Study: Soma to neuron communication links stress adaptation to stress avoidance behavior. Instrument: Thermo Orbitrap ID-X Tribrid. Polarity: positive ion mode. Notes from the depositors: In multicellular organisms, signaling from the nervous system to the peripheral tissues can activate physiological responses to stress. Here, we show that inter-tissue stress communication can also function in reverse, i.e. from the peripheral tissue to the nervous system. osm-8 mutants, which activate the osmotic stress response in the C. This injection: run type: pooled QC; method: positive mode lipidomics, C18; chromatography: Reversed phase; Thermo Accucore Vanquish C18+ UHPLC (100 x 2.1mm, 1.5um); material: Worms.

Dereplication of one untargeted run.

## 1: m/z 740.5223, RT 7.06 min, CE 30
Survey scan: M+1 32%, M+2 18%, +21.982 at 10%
184.073:999 = C5H15NO4P+
86.096:35
125.000:25
185.076:19
104.868:12
78.093:12
85.008:11
ID: The ion is C41H75NO8P+. Likely class: Glycerophospholipids. Estimated probability 1.00.

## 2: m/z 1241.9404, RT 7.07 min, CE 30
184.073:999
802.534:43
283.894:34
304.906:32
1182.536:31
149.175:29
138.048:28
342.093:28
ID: No annotation.

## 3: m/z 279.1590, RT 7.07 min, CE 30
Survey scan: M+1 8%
149.023:999 = C8H5O3+
169.982:53
184.942:46
257.878:41
ID: The ion is C16H23O4+. Likely class: Benzene and substituted derivatives. Estimated probability 0.91.
Candidates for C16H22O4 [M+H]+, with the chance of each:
Dibutyl phthalate, CCCCOC(=O)c1ccccc1C(=O)OCCCC (26%)
Diisobutyl phthalate, CC(C)COC(=O)c1ccccc1C(=O)OCC(C)C (5%)
Octyl hydrogen phthalate, CCCCCCCCOC(=O)c1ccccc1C(=O)O (5%)
MEHP, CCCCC(CC)COC(=O)c1ccccc1C(=O)O (3%)
not listed (61%)

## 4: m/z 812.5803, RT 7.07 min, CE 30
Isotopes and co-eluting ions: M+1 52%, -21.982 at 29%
184.073:999 = C5H15NO4P+
629.454:140 = C35H66O7P+
146.981:100
86.096:66 = C5H12N+
812.577:48 = C45H83NO9P+ (precursor)
641.459:27
524.313:25
753.440:24
125.000:18
461.873:17
ID: Ion formula probably C45H83NO9P+.

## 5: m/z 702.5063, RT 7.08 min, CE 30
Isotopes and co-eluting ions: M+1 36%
184.073:999 = C5H15NO4P+
185.077:310
186.078:88
544.503:55
628.494:52
230.112:50
147.138:46 = C8H19O2+
215.789:46
101.136:44
86.011:41
ID: phosphatidylcholine; PC 30:2; C38H72NO8P; [M+H]+.
